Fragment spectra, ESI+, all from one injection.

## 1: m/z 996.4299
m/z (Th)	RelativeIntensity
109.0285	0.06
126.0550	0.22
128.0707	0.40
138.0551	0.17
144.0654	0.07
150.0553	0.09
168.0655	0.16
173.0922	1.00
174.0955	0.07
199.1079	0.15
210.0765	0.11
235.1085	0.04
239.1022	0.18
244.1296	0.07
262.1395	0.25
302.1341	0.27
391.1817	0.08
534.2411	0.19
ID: No annotation. RT 1.4 min.

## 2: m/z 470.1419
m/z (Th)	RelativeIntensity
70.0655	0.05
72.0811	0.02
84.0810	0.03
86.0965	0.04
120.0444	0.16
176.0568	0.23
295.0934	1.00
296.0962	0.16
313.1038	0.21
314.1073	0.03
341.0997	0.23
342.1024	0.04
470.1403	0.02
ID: Ion C20H20N7O7+, likely [M+H]+ of C20H19N7O7; structure open. Class: Carboxylic acids and derivatives. RT 1.5 min.
Possible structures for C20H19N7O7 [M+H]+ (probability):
- N=c1nc(O)c2nc(CN(C=O)c3ccc(C(=O)NC(CCC(=O)O)C(=O)O)cc3)cnc2[nH]1 (45%)
- not listed (55%)
Peak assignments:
- m/z 470.1403 precursor
- m/z 341.0997 C15H13N6O4+
- m/z 176.0568 C7H6N5O+
- m/z 120.0444 C7H6NO+
- m/z 86.0965 C5H12N+
- m/z 70.0655 C4H8N+

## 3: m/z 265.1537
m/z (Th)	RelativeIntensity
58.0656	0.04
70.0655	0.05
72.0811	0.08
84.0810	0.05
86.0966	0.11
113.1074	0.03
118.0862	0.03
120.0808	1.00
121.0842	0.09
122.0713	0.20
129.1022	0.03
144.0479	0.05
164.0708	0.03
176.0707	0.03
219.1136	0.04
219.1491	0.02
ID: C14H20N2O3, [M+H]+: Phenylalanylvaline or an isomer (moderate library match). CC(C)C(NC(=O)C(N)Cc1ccccc1)C(=O)O. Class: Organic acids and derivatives / Carboxylic acids and derivatives. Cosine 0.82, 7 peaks. RT 1.5 min.
Peak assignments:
- m/z 219.1491 C13H19N2O+ (loss of CH2O2)
- m/z 129.1022 C6H13N2O+
- m/z 120.0808 C8H10N+
- m/z 118.0862 C5H12NO2+
- m/z 86.0966 C5H12N+
- m/z 84.0810 C5H10N+
- m/z 72.0811 C4H10N+
- m/z 70.0655 C4H8N+

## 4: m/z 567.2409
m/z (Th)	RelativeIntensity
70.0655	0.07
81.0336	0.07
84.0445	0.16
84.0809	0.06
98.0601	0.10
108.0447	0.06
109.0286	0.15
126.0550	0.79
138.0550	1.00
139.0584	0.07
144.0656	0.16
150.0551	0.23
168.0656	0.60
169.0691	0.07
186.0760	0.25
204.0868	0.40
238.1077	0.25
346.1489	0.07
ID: Level 3: related to the [M+H]+ ion of (NAG)(DAM)-None, CC(=O)NC1C(OC2C(COC(C)=O)OC(O)C(NC(C)=O)C2OC(C)C(=O)O)OC(CO)C(O)C1O, with +C2H4 (+28.0313 Da). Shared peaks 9, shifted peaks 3. That gives C23H38N2O14 ([M+H]+). The link is tentative. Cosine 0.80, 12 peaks. RT 1.5 min.
Peak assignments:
- m/z 346.1489 C15H24NO8+
- m/z 238.1077 C12H16NO4+
- m/z 204.0868 C8H14NO5+
- m/z 186.0760 C8H12NO4+
- m/z 168.0656 C8H10NO3+
- m/z 150.0551 C8H8NO2+
- m/z 144.0656 C6H10NO3+
- m/z 138.0550 C7H8NO2+
- m/z 126.0550 C6H8NO2+

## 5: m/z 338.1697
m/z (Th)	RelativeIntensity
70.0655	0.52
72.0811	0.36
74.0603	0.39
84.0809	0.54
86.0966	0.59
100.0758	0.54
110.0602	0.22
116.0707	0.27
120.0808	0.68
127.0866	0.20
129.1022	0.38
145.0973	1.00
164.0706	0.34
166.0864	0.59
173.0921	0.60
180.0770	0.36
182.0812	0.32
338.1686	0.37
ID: Ion C16H24N3O5+, likely [M+H]+ of C16H23N3O5; structure open. RT 1.5 min.
Peak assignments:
- m/z 338.1686 precursor
- m/z 182.0812 C9H12NO3+
- m/z 180.0770 C8H10N3O2+
- m/z 173.0921 C7H13N2O3+
- m/z 166.0864 C9H12NO2+
- m/z 164.0706 C9H10NO2+
- m/z 145.0973 C6H13N2O2+
- m/z 129.1022 C6H13N2O+
- m/z 127.0866 C6H11N2O+
- m/z 120.0808 C8H10N+
- m/z 116.0707 C5H10NO2+
- m/z 110.0602 C6H8NO+
- m/z 100.0758 C5H10NO+
- m/z 86.0966 C5H12N+
- m/z 84.0809 C5H10N+
- m/z 74.0603 C3H8NO+
- m/z 72.0811 C4H10N+
- m/z 70.0655 C4H8N+

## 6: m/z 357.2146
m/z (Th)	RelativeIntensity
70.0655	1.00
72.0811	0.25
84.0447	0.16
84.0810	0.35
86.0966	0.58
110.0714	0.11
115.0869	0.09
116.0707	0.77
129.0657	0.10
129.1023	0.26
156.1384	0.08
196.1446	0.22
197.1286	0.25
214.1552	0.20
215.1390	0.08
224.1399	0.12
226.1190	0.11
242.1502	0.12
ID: Ion C16H29N4O5+, likely [M+H]+ of C16H28N4O5; structure open. Class: Carboxylic acids and derivatives. RT 1.5 min.
Possible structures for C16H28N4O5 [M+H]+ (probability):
- Gln-Ile-Pro, CCC(C)C(NC(=O)C(N)CCC(N)=O)C(=O)N1CCCC1C(=O)O (15%)
- Gln-Leu-Pro, CC(C)CC(NC(=O)C(N)CCC(N)=O)C(=O)N1CCCC1C(=O)O (8%)
- not listed (77%)
Peak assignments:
- m/z 242.1502 C11H20N3O3+
- m/z 226.1190 C10H16N3O3+
- m/z 224.1399 C11H18N3O2+
- m/z 215.1390 C10H19N2O3+
- m/z 214.1552 C10H20N3O2+
- m/z 197.1286 C10H17N2O2+
- m/z 196.1446 C10H18N3O+
- m/z 156.1384 C9H18NO+
- m/z 129.1023 C6H13N2O+
- m/z 129.0657 C5H9N2O2+
- m/z 116.0707 C5H10NO2+
- m/z 115.0869 C5H11N2O+
- m/z 110.0714 C5H8N3+
- m/z 86.0966 C5H12N+
- m/z 84.0810 C5H10N+
- m/z 84.0447 C4H6NO+
- m/z 72.0811 C4H10N+
- m/z 70.0655 C4H8N+

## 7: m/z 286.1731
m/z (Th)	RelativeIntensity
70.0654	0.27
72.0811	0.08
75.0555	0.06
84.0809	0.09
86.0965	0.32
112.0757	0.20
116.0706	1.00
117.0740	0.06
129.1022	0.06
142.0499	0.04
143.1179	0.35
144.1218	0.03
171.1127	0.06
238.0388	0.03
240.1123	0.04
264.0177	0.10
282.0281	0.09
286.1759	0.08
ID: Ion C13H24N3O4+, likely [M+H]+ of C13H23N3O4; structure open. Class: Carboxylic acids and derivatives. RT 1.6 min.
Possible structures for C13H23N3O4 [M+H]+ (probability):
- Gly-Ile-Pro, CCC(C)C(NC(=O)CN)C(=O)N1CCCC1C(=O)O (39%)
- not listed (61%)
Peak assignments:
- m/z 286.1759 precursor
- m/z 171.1127 C8H15N2O2+
- m/z 143.1179 C7H15N2O+
- m/z 129.1022 C6H13N2O+
- m/z 116.0706 C5H10NO2+
- m/z 112.0757 C6H10NO+
- m/z 86.0965 C5H12N+
- m/z 84.0809 C5H10N+
- m/z 75.0555 C2H7N2O+
- m/z 72.0811 C4H10N+
- m/z 70.0654 C4H8N+

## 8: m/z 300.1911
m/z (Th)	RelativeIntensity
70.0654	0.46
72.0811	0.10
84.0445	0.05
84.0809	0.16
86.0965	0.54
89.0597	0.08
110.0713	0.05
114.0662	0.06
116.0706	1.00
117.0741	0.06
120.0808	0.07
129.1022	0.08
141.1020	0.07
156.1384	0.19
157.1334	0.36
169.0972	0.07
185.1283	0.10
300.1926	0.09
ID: Ion C14H26N3O4+, likely [M+H]+ of C14H25N3O4; structure open. RT 1.6 min.
Possible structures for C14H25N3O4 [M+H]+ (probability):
- Ala-Ile-Pro, CCC(C)C(NC(=O)C(C)N)C(=O)N1CCCC1C(=O)O (50%)
- Ala-Leu-Pro, CC(C)CC(NC(=O)C(C)N)C(=O)N1CCCC1C(=O)O (4%)
- Leu-Ala-Pro, CC(C)CC(N)C(=O)NC(C)C(=O)N1CCCC1C(=O)O (3%)
- not listed (43%)
Peak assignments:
- m/z 300.1926 precursor
- m/z 185.1283 C9H17N2O2+
- m/z 169.0972 C8H13N2O2+
- m/z 157.1334 C8H17N2O+
- m/z 156.1384 C9H18NO+
- m/z 141.1020 C7H13N2O+
- m/z 129.1022 C6H13N2O+
- m/z 120.0808 C8H10N+
- m/z 116.0706 C5H10NO2+
- m/z 114.0662 C4H8N3O+
- m/z 110.0713 C5H8N3+
- m/z 86.0965 C5H12N+
- m/z 84.0809 C5H10N+
- m/z 84.0445 C4H6NO+
- m/z 72.0811 C4H10N+
- m/z 70.0654 C4H8N+

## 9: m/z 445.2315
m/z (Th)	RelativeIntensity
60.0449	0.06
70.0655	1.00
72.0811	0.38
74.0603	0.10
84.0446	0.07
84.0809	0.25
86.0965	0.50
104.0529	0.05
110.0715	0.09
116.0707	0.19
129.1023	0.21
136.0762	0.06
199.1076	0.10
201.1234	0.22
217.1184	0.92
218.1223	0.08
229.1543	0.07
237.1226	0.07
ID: Ion C19H33N4O8+, likely [M+H]+ of C19H32N4O8; structure open. RT 1.6 min.
Peak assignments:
- m/z 237.1226 C12H17N2O3+
- m/z 229.1543 C11H21N2O3+
- m/z 217.1184 C9H17N2O4+
- m/z 201.1234 C9H17N2O3+
- m/z 199.1076 C9H15N2O3+
- m/z 136.0762 C8H10NO+
- m/z 129.1023 C6H13N2O+
- m/z 116.0707 C5H10NO2+
- m/z 110.0715 C5H8N3+
- m/z 86.0965 C5H12N+
- m/z 84.0809 C5H10N+
- m/z 84.0446 C4H6NO+
- m/z 74.0603 C3H8NO+
- m/z 72.0811 C4H10N+
- m/z 70.0655 C4H8N+
- m/z 60.0449 C2H6NO+

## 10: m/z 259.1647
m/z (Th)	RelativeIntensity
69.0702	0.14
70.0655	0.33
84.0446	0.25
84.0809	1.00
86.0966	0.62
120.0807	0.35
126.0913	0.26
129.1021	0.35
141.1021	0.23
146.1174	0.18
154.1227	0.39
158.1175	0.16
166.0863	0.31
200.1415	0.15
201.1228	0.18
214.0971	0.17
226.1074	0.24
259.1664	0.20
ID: Ion C12H23N2O4+, likely [M+H]+ of C12H22N2O4; structure open. RT 1.6 min.
Peak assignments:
- m/z 259.1664 precursor
- m/z 201.1228 C9H17N2O3+ (loss of C3H6O)
- m/z 166.0863 C9H12NO2+ (loss of C3H11NO2)
- m/z 158.1175 C8H16NO2+
- m/z 154.1227 C9H16NO+
- m/z 146.1174 C7H16NO2+
- m/z 141.1021 C7H13N2O+
- m/z 129.1021 C6H13N2O+
- m/z 126.0913 C7H12NO+
- m/z 120.0807 C8H10N+
- m/z 86.0966 C5H12N+
- m/z 84.0809 C5H10N+
- m/z 84.0446 C4H6NO+
- m/z 70.0655 C4H8N+
- m/z 69.0702 C5H9+

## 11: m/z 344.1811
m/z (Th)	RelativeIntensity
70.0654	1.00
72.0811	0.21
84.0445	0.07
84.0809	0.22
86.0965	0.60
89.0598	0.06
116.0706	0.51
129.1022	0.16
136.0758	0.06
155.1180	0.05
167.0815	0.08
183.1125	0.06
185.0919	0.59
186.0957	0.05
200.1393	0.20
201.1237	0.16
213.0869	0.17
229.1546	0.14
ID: Ion C15H26N3O6+, likely [M+H]+ of C15H25N3O6; structure open. RT 1.6 min.
Peak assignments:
- m/z 229.1546 C11H21N2O3+
- m/z 213.0869 C9H13N2O4+
- m/z 201.1237 C9H17N2O3+
- m/z 200.1393 C9H18N3O2+
- m/z 185.0919 C8H13N2O3+
- m/z 183.1125 C9H15N2O2+
- m/z 167.0815 C8H11N2O2+
- m/z 155.1180 C8H15N2O+
- m/z 136.0758 C8H10NO+
- m/z 129.1022 C6H13N2O+
- m/z 116.0706 C5H10NO2+
- m/z 89.0598 C4H9O2+
- m/z 86.0965 C5H12N+
- m/z 84.0809 C5H10N+
- m/z 84.0445 C4H6NO+
- m/z 72.0811 C4H10N+
- m/z 70.0654 C4H8N+

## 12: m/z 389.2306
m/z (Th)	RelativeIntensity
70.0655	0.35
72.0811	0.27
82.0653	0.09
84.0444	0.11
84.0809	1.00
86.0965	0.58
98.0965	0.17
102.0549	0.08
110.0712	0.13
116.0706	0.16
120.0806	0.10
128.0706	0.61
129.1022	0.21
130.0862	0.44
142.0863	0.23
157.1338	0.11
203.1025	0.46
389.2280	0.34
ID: Ion C18H33N2O7+, likely [M+H]+ of C18H32N2O7; structure open. RT 1.6 min.
Peak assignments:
- m/z 389.2280 precursor
- m/z 203.1025 C8H15N2O4+
- m/z 157.1338 C8H17N2O+
- m/z 142.0863 C7H12NO2+
- m/z 130.0862 C6H12NO2+
- m/z 129.1022 C6H13N2O+
- m/z 128.0706 C6H10NO2+
- m/z 120.0806 C8H10N+
- m/z 116.0706 C5H10NO2+
- m/z 102.0549 C4H8NO2+
- m/z 98.0965 C6H12N+
- m/z 86.0965 C5H12N+
- m/z 84.0809 C5H10N+
- m/z 84.0444 C4H6NO+
- m/z 82.0653 C5H8N+
- m/z 72.0811 C4H10N+
- m/z 70.0655 C4H8N+

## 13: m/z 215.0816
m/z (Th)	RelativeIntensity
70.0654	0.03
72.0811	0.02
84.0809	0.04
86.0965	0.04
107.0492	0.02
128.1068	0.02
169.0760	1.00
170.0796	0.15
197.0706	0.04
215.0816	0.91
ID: Ion C12H11N2O2+, likely [M+H]+ of C12H10N2O2; structure open. RT 1.7 min.
Possible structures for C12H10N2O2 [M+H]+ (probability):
- 4,9-dihydro-3H-pyrido[3,4-b]indole-3-carboxylic acid, O=C(O)C1Cc2c([nH]c3ccccc23)C=N1 (48%)
- not listed (52%)
Peak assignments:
- m/z 215.0816 precursor
- m/z 169.0760 C11H9N2+ (loss of CH2O2)

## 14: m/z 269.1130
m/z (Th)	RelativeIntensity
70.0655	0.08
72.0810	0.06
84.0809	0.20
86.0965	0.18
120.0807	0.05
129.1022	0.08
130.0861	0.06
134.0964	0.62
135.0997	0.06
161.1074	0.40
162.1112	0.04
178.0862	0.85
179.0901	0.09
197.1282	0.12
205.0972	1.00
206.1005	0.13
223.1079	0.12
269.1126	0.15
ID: Ion C12H17N2O5+, likely [M+H]+ of C12H16N2O5; structure open. Class: Carboxylic acids and derivatives. RT 1.7 min.
Possible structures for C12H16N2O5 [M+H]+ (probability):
- NC(CCCCn1c(C=O)ccc1C(=O)O)C(=O)O (in silico) (18%)
- not listed (82%)
Peak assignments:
- m/z 269.1126 precursor
- m/z 223.1079 C11H15N2O3+ (loss of CH2O2)
- m/z 205.0972 C11H13N2O2+ (loss of CH2O2 + H2O)
- m/z 197.1282 C10H17N2O2+ (loss of C2O3)
- m/z 178.0862 C10H12NO2+ (loss of C2H5NO3)
- m/z 161.1074 C10H13N2+
- m/z 134.0964 C9H12N+
- m/z 130.0861 C6H12NO2+
- m/z 129.1022 C6H13N2O+
- m/z 120.0807 C8H10N+
- m/z 86.0965 C5H12N+
- m/z 84.0809 C5H10N+
- m/z 72.0810 C4H10N+
- m/z 70.0655 C4H8N+

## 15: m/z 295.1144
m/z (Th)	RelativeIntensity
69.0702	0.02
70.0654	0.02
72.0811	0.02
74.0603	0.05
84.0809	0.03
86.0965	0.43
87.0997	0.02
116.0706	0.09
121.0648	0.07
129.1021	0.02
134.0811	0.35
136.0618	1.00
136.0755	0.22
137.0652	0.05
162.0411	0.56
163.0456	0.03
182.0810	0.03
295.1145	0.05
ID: Ion C11H15N6O4+, likely [M+H]+ of C11H14N6O4; structure open. RT 1.7 min.
Possible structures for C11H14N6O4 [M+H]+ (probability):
- COC(=O)C(NC(=O)Nc1ncnc2nc[nH]c12)C(C)O (in silico) (21%)
- not listed (79%)
Peak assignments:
- m/z 295.1145 precursor
- m/z 162.0411 C6H4N5O+
- m/z 136.0755 C8H10NO+
- m/z 136.0618 C5H6N5+
- m/z 134.0811 C5H12NO3+
- m/z 116.0706 C5H10NO2+
- m/z 86.0965 C5H12N+
- m/z 74.0603 C3H8NO+

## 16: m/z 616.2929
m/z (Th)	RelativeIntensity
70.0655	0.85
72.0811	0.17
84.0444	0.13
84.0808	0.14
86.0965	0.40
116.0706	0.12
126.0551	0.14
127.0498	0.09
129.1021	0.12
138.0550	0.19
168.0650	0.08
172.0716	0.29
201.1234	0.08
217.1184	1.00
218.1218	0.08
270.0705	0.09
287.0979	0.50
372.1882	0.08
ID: Ion C25H42N7O11+, likely [M+H]+ of C25H41N7O11; structure open. Class: Peptidomimetics. RT 1.7 min.
Peak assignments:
- m/z 201.1234 C9H17N2O3+
- m/z 172.0716 C6H10N3O3+
- m/z 168.0650 C8H10NO3+
- m/z 138.0550 C7H8NO2+
- m/z 129.1021 C6H13N2O+
- m/z 127.0498 C5H7N2O2+
- m/z 126.0551 C6H8NO2+
- m/z 116.0706 C5H10NO2+
- m/z 86.0965 C5H12N+
- m/z 84.0808 C5H10N+
- m/z 84.0444 C4H6NO+
- m/z 72.0811 C4H10N+
- m/z 70.0655 C4H8N+

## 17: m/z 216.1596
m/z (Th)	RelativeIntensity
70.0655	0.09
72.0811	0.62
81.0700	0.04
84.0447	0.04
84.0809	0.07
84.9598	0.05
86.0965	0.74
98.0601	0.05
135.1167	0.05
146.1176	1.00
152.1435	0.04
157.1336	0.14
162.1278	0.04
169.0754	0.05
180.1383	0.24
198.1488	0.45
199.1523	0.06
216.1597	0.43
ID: Ion C11H22NO3+, likely [M+H]+ of C11H21NO3; structure open. RT 1.7 min.
Peak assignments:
- m/z 216.1597 precursor
- m/z 198.1488 C11H20NO2+ (loss of H2O)
- m/z 180.1383 C11H18NO+ (loss of 2 H2O)
- m/z 162.1278 C11H16N+ (loss of 3 H2O)
- m/z 152.1435 C10H18N+ (loss of CH2O2 + H2O)
- m/z 146.1176 C7H16NO2+ (loss of C4H6O)
- m/z 135.1167 C10H15+ (loss of CH7NO3)
- m/z 98.0601 C5H8NO+
- m/z 86.0965 C5H12N+
- m/z 84.0809 C5H10N+
- m/z 81.0700 C6H9+
- m/z 72.0811 C4H10N+
- m/z 70.0655 C4H8N+

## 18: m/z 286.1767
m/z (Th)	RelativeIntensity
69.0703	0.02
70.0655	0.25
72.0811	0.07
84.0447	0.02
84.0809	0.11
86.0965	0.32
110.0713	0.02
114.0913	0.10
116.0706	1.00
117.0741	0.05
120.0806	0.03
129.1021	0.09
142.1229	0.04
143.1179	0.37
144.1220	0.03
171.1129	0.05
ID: Level 3: related to the [M+H]+ ion of Valylproline, CC(C)C(N)C(=O)N1CCCC1C(=O)O, with +C3H5NO (+71.0371 Da). (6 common, 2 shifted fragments) That gives C13H23N3O4 ([M+H]+). The link is tentative. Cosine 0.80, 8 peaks. RT 1.7 min.
Peak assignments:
- m/z 143.1179 C7H15N2O+
- m/z 129.1021 C6H13N2O+
- m/z 116.0706 C5H10NO2+
- m/z 86.0965 C5H12N+
- m/z 84.0809 C5H10N+
- m/z 84.0447 C4H6NO+
- m/z 72.0811 C4H10N+
- m/z 70.0655 C4H8N+

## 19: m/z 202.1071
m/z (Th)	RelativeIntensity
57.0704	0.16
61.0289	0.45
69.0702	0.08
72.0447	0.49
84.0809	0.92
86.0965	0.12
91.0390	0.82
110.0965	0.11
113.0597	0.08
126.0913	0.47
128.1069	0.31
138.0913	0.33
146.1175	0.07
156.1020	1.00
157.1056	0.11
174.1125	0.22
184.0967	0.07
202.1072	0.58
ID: The ion is C9H16NO4+. RT 1.8 min.
Peak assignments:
- m/z 202.1072 precursor
- m/z 184.0967 C9H14NO3+ (loss of H2O)
- m/z 174.1125 C8H16NO3+ (loss of CO)
- m/z 156.1020 C8H14NO2+ (loss of CH2O2)
- m/z 146.1175 C7H16NO2+ (loss of C2O2)
- m/z 138.0913 C8H12NO+ (loss of CH2O2 + H2O)
- m/z 128.1069 C7H14NO+ (loss of C2H2O3)
- m/z 126.0913 C7H12NO+ (loss of C2H4O3)
- m/z 113.0597 C6H9O2+ (loss of C3H7NO2)
- m/z 110.0965 C7H12N+ (loss of C2H4O4)
- m/z 91.0390 C3H7O3+
- m/z 86.0965 C5H12N+
- m/z 84.0809 C5H10N+
- m/z 72.0447 C3H6NO+
- m/z 69.0702 C5H9+
- m/z 61.0289 C2H5O2+
- m/z 57.0704 C4H9+

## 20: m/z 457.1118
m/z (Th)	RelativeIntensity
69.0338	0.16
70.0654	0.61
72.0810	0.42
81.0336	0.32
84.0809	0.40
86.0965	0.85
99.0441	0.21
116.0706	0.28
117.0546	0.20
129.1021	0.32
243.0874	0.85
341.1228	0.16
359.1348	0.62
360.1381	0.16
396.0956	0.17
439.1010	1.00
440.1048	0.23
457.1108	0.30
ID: C17H21N4O9P, [M+H]+: flavin mononucleotide or an isomer (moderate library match). Cc1cc2nc3c(=O)[nH]c(=O)nc-3n(CC(O)C(O)C(O)COP(=O)(O)O)c2cc1C. RT 1.8 min.
Peak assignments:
- m/z 457.1108 precursor
- m/z 439.1010 C17H20N4O8P+ (loss of H2O)
- m/z 396.0956 C16H19N3O7P+ (loss of CH3NO2)
- m/z 359.1348 C17H19N4O5+ (loss of H3PO4)
- m/z 117.0546 C5H9O3+
- m/z 116.0706 C5H10NO2+
- m/z 99.0441 C5H7O2+
- m/z 84.0809 C5H10N+
- m/z 81.0336 C5H5O+
- m/z 72.0810 C4H10N+
- m/z 70.0654 C4H8N+
- m/z 69.0338 C4H5O+

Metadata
Species: Mus musculus
Instrument: Q Exactive
Study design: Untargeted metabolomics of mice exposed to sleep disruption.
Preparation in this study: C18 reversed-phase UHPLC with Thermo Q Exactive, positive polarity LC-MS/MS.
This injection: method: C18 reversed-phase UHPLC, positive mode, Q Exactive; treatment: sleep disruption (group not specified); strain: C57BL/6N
Project: ONR MouseStudy
MassIVE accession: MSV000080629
